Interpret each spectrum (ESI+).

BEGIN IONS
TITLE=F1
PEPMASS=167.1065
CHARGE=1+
55.018 4 C3H3O+
67.055 4 C5H7+
69.034 5 C4H5O+ (loss of C6H10O)
78.047 9
79.054 70 C6H7+ (loss of C4H8O2)
81.070 15 C6H9+ (loss of C4H6O2)
84.960 24
91.054 9 C7H7+ (loss of C3H8O2)
93.070 21 C7H9+ (loss of C3H6O2)
95.049 19 C6H7O+ (loss of C4H8O)
95.085 6 C7H11+ (loss of C3H4O2)
97.065 7 C6H9O+ (loss of C4H6O)
102.970 5
105.070 8 C8H9+ (loss of C2H6O2)
107.049 80 C7H7O+ (loss of C3H8O)
107.085 100 C8H11+ (loss of C2H4O2)
109.065 43 C7H9O+ (loss of C3H6O)
109.101 5 C8H13+ (loss of C2H2O2)
111.081 7 C7H11O+ (loss of C3H4O)
121.065 35 C8H9O+ (loss of C2H6O)
121.101 33 C9H13+ (loss of CH2O2)
123.044 26 C7H7O2+ (loss of C3H8)
123.080 9 C8H11O+ (loss of C2H4O)
123.117 5 C9H15+ (loss of CO2)
124.052 13 C7H8O2+•
125.060 10 C7H9O2+ (loss of C3H6)
125.096 15 C8H13O+ (loss of C2H2O)
131.085 11 C10H11+ (loss of 2 H2O)
135.044 58
139.075 5 C8H11O2+ (loss of C2H4)
149.060 26
149.096 49 C10H13O+ (loss of H2O)
149.133 8
151.039 5
152.047 11
167.107 50 C10H15O2+ precursor
END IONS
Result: The ion is C10H15O2+. Estimated probability 1.00. Retention 177 s.

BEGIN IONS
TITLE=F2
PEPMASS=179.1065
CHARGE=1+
55.018 4 C3H3O+
67.054 1 C5H7+
69.034 1 C4H5O+
71.049 1 C4H7O+
79.054 2 C6H7+
81.070 3 C6H9+ (loss of C5H6O2)
83.049 1 C5H7O+ (loss of C6H8O)
91.054 7 C7H7+ (loss of C4H8O2)
93.070 9 C7H9+ (loss of C4H6O2)
95.049 4 C6H7O+ (loss of C5H8O)
95.086 2 C7H11+ (loss of C4H4O2)
105.070 11 C8H9+ (loss of C3H6O2)
107.049 1 C7H7O+ (loss of C4H8O)
107.085 20 C8H11+ (loss of C3H4O2)
109.065 4 C7H9O+ (loss of C4H6O)
109.101 4 C8H13+ (loss of C3H2O2)
119.049 5 C8H7O+ (loss of C3H8O)
119.085 10 C9H11+ (loss of C2H4O2)
121.064 6 C8H9O+ (loss of C3H6O)
121.101 2 C9H13+ (loss of C2H2O2)
123.044 2 C7H7O2+ (loss of C4H8)
123.080 2 C8H11O+ (loss of C3H4O)
123.117 2
133.065 2 C9H9O+ (loss of C2H6O)
133.101 44 C10H13+ (loss of CH2O2)
135.080 2 C9H11O+ (loss of C2H4O)
135.116 2 C10H15+ (loss of CO2)
137.060 4 C8H9O2+ (loss of C3H6)
137.096 5 C9H13O+ (loss of C2H2O)
143.085 2
147.044 5
151.075 6 C9H11O2+ (loss of C2H4)
151.111 6 C10H15O+ (loss of CO)
161.096 26 C11H13O+ (loss of H2O)
161.133 1
179.106 100 C11H15O2+ precursor
END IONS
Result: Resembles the [M+H-2H2O]+ spectrum of Dihydrojasmonic Acid (CCCCCC1C(=O)CCC1CC(=O)O, m/z 177.1274); the precursor differs by +O -CH2. 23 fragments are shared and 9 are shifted. That gives C11H15O2+. Treat the relationship as a lead only. Retention 178 s.

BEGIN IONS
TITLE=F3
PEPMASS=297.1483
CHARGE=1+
70.065 6
81.070 10 C6H9+
85.065 5 C5H9O+
99.044 5 C5H7O2+
99.080 17 C6H11O+
107.049 25 C7H7O+
107.085 5 C8H11+
109.065 6 C7H9O+
111.080 6 C7H11O+
123.080 5 C8H11O+
125.059 5 C7H9O2+
131.049 12 C9H7O+
132.057 7
133.065 50 C9H9O+
153.091 14 C9H13O2+
159.080 6 C11H11O+
177.091 6 C11H13O2+
199.075 17 C13H11O2+ (loss of C6H10O)
205.064 6
209.096 7 C15H13O+ (loss of C4H8O2)
211.075 38 C14H11O2+ (loss of C5H10O)
219.080 9 C16H11O+ (loss of C3H10O2)
221.096 8 C16H13O+ (loss of C3H8O2)
223.075 35 C15H11O2+ (loss of C4H10O)
223.110 20
225.091 17 C15H13O2+ (loss of C4H8O)
233.097 11 C17H13O+ (loss of C2H8O2)
233.131 5 C18H17+ (loss of CH2O2 + H2O)
237.091 100 C16H13O2+ (loss of C3H8O)
238.099 6
239.107 8 C16H15O2+ (loss of C3H6O)
251.106 18 C17H15O2+ (loss of C2H6O)
251.143 10 C18H19O+ (loss of CH2O2)
261.127 47 C19H17O+ (loss of 2 H2O)
279.138 91 C19H19O2+ (loss of H2O)
279.206 16
END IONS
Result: The ion is C19H21O3+. Estimated probability 1.00. Retention 178 s.

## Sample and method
Source given for the study: environmental samples
Instrument: Q Exactive
Study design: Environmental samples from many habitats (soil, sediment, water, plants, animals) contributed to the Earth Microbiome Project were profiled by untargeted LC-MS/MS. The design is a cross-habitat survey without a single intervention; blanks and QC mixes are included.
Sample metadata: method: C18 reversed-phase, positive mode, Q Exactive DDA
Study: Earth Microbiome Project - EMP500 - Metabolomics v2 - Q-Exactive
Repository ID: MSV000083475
